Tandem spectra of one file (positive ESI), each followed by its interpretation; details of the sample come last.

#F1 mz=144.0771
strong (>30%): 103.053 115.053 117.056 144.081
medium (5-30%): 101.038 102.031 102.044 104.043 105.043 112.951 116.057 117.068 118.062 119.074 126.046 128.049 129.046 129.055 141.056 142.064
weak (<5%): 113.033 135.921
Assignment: The ion is C10H10N+. tR 2.7 min.
Peak assignments: 128.049 = C9H6N+ loss of CH4; 117.068 = C9H9+ loss of HCN; 115.053 = C9H7+ loss of CH3N; 103.053 = C8H7+ loss of C2H3N; 101.038 = C8H5+ loss of C2H5N

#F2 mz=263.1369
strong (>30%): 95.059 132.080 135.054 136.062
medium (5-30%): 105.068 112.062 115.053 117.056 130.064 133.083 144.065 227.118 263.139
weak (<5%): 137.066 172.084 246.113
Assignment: Formula only (level 4): ion C14H19N2O3+; adduct uncertain. tR 2.7 min.
Peak assignments: 263.139 = precursor; 246.113 = C14H16NO3+ loss of NH3; 227.118 = C14H15N2O+ loss of 2 H2O; 135.054 = C7H7N2O+ loss of C7H12O2; 132.080 = C9H10N+ loss of C5H9NO3; 130.064 = C9H8N+ loss of C5H11NO3; 115.053 = C9H7+ loss of C5H12N2O3; 105.068 = C8H9+ loss of C6H10N2O3; 95.059 = C5H7N2+ loss of C9H12O3

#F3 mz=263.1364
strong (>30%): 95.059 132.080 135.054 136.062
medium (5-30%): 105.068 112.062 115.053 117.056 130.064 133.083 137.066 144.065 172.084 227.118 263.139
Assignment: The ion is best explained as C14H19N2O3+. tR 2.7 min.
Peak assignments: 263.139 = precursor; 227.118 = C14H15N2O+ loss of 2 H2O; 144.065 = C6H10NO3+ loss of C8H9N; 135.054 = C7H7N2O+ loss of C7H12O2; 132.080 = C9H10N+ loss of C5H9NO3; 130.064 = C9H8N+ loss of C5H11NO3; 115.053 = C9H7+ loss of C5H12N2O3; 105.068 = C8H9+ loss of C6H10N2O3; 95.059 = C5H7N2+ loss of C9H12O3

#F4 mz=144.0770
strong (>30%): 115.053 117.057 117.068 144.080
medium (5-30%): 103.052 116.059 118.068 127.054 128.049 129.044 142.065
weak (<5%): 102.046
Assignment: The ion is C10H10N+. tR 2.8 min.
Peak assignments: 128.049 = C9H6N+ loss of CH4; 127.054 = C10H7+ loss of NH3; 117.068 = C9H9+ loss of HCN; 115.053 = C9H7+ loss of CH3N; 103.052 = C8H7+ loss of C2H3N

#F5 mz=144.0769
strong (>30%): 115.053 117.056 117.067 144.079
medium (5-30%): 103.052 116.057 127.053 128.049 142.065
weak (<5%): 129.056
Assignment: The ion is C10H10N+. tR 2.8 min.
Peak assignments: 128.049 = C9H6N+ loss of CH4; 127.053 = C10H7+ loss of NH3; 117.067 = C9H9+ loss of HCN; 115.053 = C9H7+ loss of CH3N; 103.052 = C8H7+ loss of C2H3N

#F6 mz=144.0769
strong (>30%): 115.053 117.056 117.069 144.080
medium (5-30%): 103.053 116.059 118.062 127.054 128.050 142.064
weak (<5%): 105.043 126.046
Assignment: The ion is C10H10N+. tR 2.8 min.
Peak assignments: 128.050 = C9H6N+ loss of CH4; 127.054 = C10H7+ loss of NH3; 117.069 = C9H9+ loss of HCN; 115.053 = C9H7+ loss of CH3N; 103.053 = C8H7+ loss of C2H3N

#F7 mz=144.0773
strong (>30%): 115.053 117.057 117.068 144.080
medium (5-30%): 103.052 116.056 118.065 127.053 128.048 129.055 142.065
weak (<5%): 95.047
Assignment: The ion is C10H10N+. tR 3.1 min.
Peak assignments: 128.048 = C9H6N+ loss of CH4; 127.053 = C10H7+ loss of NH3; 118.065 = C8H8N+ loss of C2H2; 117.068 = C9H9+ loss of HCN; 115.053 = C9H7+ loss of CH3N; 103.052 = C8H7+ loss of C2H3N

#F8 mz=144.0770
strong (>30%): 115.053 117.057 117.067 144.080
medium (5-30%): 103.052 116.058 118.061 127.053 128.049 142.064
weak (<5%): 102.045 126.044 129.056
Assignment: The ion is C10H10N+. tR 3.1 min.
Peak assignments: 128.049 = C9H6N+ loss of CH4; 127.053 = C10H7+ loss of NH3; 115.053 = C9H7+ loss of CH3N; 103.052 = C8H7+ loss of C2H3N

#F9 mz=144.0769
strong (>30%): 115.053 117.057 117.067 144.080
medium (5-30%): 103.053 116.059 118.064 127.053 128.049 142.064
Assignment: The ion is C10H10N+. tR 3.1 min.
Peak assignments: 128.049 = C9H6N+ loss of CH4; 127.053 = C10H7+ loss of NH3; 118.064 = C8H8N+ loss of C2H2; 115.053 = C9H7+ loss of CH3N; 103.053 = C8H7+ loss of C2H3N

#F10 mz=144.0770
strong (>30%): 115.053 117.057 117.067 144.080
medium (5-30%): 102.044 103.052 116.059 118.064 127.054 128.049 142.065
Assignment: The ion is C10H10N+. tR 3.2 min.
Peak assignments: 128.049 = C9H6N+ loss of CH4; 127.054 = C10H7+ loss of NH3; 118.064 = C8H8N+ loss of C2H2; 117.067 = C9H9+ loss of HCN; 115.053 = C9H7+ loss of CH3N; 103.052 = C8H7+ loss of C2H3N

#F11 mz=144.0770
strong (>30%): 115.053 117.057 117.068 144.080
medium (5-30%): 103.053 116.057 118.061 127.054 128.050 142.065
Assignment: The ion is C10H10N+. tR 3.2 min.
Peak assignments: 128.050 = C9H6N+ loss of CH4; 127.054 = C10H7+ loss of NH3; 117.068 = C9H9+ loss of HCN; 115.053 = C9H7+ loss of CH3N; 103.053 = C8H7+ loss of C2H3N

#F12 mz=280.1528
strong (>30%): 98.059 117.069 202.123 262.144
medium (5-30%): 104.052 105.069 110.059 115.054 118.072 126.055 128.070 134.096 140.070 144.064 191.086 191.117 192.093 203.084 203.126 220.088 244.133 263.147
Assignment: Tentative composition C15H22NO4+. tR 3.5 min.
Peak assignments: 262.144 = C15H20NO3+ loss of H2O; 244.133 = C15H18NO2+ loss of 2 H2O; 202.123 = C13H16NO+ loss of C2H6O3; 191.086 = C15H11+ loss of H11NO4; 144.064 = C6H10NO3+ loss of C9H12O; 140.070 = C7H10NO2+ loss of C8H12O2; 134.096 = C9H12N+ loss of C6H10O4; 128.070 = C6H10NO2+ loss of C9H12O2; 126.055 = C6H8NO2+ loss of C9H14O2; 117.069 = C9H9+ loss of C6H13NO4; 115.054 = C9H7+ loss of C6H15NO4; 110.059 = C6H8NO+ loss of C9H14O3; 105.069 = C8H9+ loss of C7H13NO4; 98.059 = C5H8NO+ loss of C10H14O3

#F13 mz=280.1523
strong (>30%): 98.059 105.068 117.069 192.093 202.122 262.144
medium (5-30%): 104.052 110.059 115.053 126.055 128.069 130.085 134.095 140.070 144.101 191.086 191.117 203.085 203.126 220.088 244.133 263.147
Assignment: Tentative composition C15H22NO4+. tR 3.6 min.
Peak assignments: 262.144 = C15H20NO3+ loss of H2O; 244.133 = C15H18NO2+ loss of 2 H2O; 202.122 = C13H16NO+ loss of C2H6O3; 191.086 = C15H11+ loss of H11NO4; 144.101 = C7H14NO2+ loss of C8H8O2; 140.070 = C7H10NO2+ loss of C8H12O2; 134.095 = C9H12N+ loss of C6H10O4; 130.085 = C6H12NO2+ loss of C9H10O2; 128.069 = C6H10NO2+ loss of C9H12O2; 126.055 = C6H8NO2+ loss of C9H14O2; 117.069 = C9H9+ loss of C6H13NO4; 115.053 = C9H7+ loss of C6H15NO4; 110.059 = C6H8NO+ loss of C9H14O3; 105.068 = C8H9+ loss of C7H13NO4; 98.059 = C5H8NO+ loss of C10H14O3

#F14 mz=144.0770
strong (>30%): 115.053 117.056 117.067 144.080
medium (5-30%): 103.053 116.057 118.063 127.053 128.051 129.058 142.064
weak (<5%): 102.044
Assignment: The ion is C10H10N+. tR 3.6 min.
Peak assignments: 127.053 = C10H7+ loss of NH3; 118.063 = C8H8N+ loss of C2H2; 117.067 = C9H9+ loss of HCN; 115.053 = C9H7+ loss of CH3N; 103.053 = C8H7+ loss of C2H3N

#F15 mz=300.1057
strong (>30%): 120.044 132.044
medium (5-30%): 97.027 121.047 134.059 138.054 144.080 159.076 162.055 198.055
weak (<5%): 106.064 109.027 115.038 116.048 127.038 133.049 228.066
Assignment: Ion C13H18NO7+, likely [M+H]+ of C13H17NO7; structure open. tR 3.6 min.
Candidates for C13H17NO7 [M+H]+, with the chance of each: O=C(O)c1ccccc1NC1OC(CO)C(O)C(O)C1O, p=41%; 2-[(3,4,5,6-tetrahydroxy-2-oxohexyl)amino]benzoic acid, O=C(O)c1ccccc1NCC(=O)C(O)C(O)C(O)CO, p=14%; none of these, p=45%
Peak assignments: 228.066 = C13H10NO3+ loss of H8O4; 198.055 = C12H8NO2+ loss of CH10O5; 162.055 = C9H8NO2+ loss of C4H10O5; 138.054 = C7H8NO2+ loss of C6H10O5; 134.059 = C8H8NO+ loss of C5H10O6; 132.044 = C8H6NO+ loss of C5H12O6; 127.038 = C6H7O3+ loss of C7H11NO4; 120.044 = C7H6NO+ loss of C6H12O6; 116.048 = C8H6N+ loss of C5H12O7; 115.038 = C5H7O3+ loss of C8H11NO4; 109.027 = C6H5O2+ loss of C7H13NO5; 106.064 = C7H8N+ loss of C6H10O7; 97.027 = C5H5O2+

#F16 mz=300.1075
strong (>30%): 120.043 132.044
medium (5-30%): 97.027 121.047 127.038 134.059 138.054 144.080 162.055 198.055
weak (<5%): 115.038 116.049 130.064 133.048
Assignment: Ion C13H18NO7+, likely [M+H]+ of C13H17NO7; structure open. tR 3.6 min.
Candidates for C13H17NO7 [M+H]+, with the chance of each: O=C(O)c1ccccc1NC1OC(CO)C(O)C(O)C1O, p=41%; 2-[(3,4,5,6-tetrahydroxy-2-oxohexyl)amino]benzoic acid, O=C(O)c1ccccc1NCC(=O)C(O)C(O)C(O)CO, p=14%; none of these, p=45%
Peak assignments: 198.055 = C12H8NO2+ loss of CH10O5; 162.055 = C9H8NO2+ loss of C4H10O5; 138.054 = C7H8NO2+ loss of C6H10O5; 134.059 = C8H8NO+ loss of C5H10O6; 132.044 = C8H6NO+ loss of C5H12O6; 130.064 = C9H8N+ loss of C4H10O7; 127.038 = C6H7O3+ loss of C7H11NO4; 120.043 = C7H6NO+ loss of C6H12O6; 116.049 = C8H6N+ loss of C5H12O7; 115.038 = C5H7O3+ loss of C8H11NO4; 97.027 = C5H5O2+

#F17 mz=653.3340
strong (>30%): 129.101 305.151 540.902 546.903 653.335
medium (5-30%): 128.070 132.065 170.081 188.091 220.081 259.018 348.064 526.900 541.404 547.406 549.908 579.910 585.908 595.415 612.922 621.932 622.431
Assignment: Not annotated. tR 5.1 min.

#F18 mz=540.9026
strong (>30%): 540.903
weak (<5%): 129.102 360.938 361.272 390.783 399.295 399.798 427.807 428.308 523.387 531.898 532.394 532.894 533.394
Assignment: Unassigned. tR 5.2 min.

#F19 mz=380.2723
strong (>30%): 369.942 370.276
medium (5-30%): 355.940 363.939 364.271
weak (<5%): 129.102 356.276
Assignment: Unassigned. tR 5.7 min.

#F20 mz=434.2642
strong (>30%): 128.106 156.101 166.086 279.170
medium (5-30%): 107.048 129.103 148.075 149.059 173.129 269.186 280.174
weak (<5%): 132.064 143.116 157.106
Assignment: Ion C23H36N3O5+, likely [M+H]+ of C23H35N3O5; structure open. tR 5.9 min.
Candidates for C23H35N3O5 [M+H]+, with the chance of each: CC(=O)NC(CC(C)C)C(=O)NC(CC(C)C)C(=O)NC(C=O)Cc1ccc(O)cc1 (in silico), p=13%; none of these, p=87%
Peak assignments: 173.129 = C8H17N2O2+; 166.086 = C9H12NO2+; 156.101 = C8H14NO2+; 149.059 = C9H9O2+; 148.075 = C9H10NO+; 143.116 = C7H15N2O+; 132.064 = C5H10NO3+; 128.106 = C7H14NO+; 107.048 = C7H7O+

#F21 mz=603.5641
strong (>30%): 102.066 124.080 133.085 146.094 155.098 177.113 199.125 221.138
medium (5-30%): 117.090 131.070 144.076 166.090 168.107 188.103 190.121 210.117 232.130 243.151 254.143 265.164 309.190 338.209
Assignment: No confident match or formula. tR 7.4 min.

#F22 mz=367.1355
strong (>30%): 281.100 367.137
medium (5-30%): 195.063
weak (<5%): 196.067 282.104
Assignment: The ion is C16H24NaO8+. tR 7.5 min.

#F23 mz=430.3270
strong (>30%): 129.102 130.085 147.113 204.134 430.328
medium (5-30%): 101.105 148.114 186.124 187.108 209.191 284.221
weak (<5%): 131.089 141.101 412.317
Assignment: Ion C22H44N3O5+, likely [M+H]+ of C22H43N3O5; structure open. tR 7.9 min.
Candidates for C22H43N3O5 [M+H]+, with the chance of each: CCCCCCCCCCCC(O)CC(=O)NCC(=O)NC(CCCCN)C(=O)O (in silico), p=22%; none of these, p=78%
Peak assignments: 430.328 = precursor; 412.317 = C22H42N3O4+ loss of H2O; 284.221 = C16H30NO3+ loss of C6H14N2O2; 204.134 = C8H18N3O3+; 187.108 = C8H15N2O3+; 147.113 = C6H15N2O2+; 141.101 = C7H13N2O+; 130.085 = C6H12NO2+; 101.105 = C5H13N2+

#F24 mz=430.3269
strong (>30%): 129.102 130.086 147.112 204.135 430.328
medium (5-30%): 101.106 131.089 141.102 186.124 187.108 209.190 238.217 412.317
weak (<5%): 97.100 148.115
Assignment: Ion C22H44N3O5+, likely [M+H]+ of C22H43N3O5; structure open. tR 8.0 min.
Candidates for C22H43N3O5 [M+H]+, with the chance of each: CCCCCCCCCCCC(O)CC(=O)NCC(=O)NC(CCCCN)C(=O)O (in silico), p=22%; none of these, p=78%
Peak assignments: 430.328 = precursor; 412.317 = C22H42N3O4+ loss of H2O; 238.217 = C15H28NO+ loss of C7H16N2O4; 209.190 = C14H25O+; 147.112 = C6H15N2O2+; 141.102 = C7H13N2O+; 130.086 = C6H12NO2+; 101.106 = C5H13N2+; 97.100 = C7H13+

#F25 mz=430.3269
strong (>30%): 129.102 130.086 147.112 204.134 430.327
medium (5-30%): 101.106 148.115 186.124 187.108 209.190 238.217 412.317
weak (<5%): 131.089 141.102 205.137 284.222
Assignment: Ion C22H44N3O5+, likely [M+H]+ of C22H43N3O5; structure open. Class: Polypeptides. tR 8.1 min.
Candidates for C22H43N3O5 [M+H]+, with the chance of each: CCCCCCCCCCCC(O)CC(=O)NCC(=O)NC(CCCCN)C(=O)O (in silico), p=22%; none of these, p=78%
Peak assignments: 430.327 = precursor; 412.317 = C22H42N3O4+ loss of H2O; 238.217 = C15H28NO+ loss of C7H16N2O4; 209.190 = C14H25O+; 147.112 = C6H15N2O2+; 141.102 = C7H13N2O+; 130.086 = C6H12NO2+; 101.106 = C5H13N2+

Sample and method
Source: Photorhabdus or Xenorhabdus
Instrument: impact
Preparation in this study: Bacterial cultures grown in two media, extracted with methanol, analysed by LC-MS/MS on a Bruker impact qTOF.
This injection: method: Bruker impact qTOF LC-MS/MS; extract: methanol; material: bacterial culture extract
Dataset: PhotoXeno Thai screen
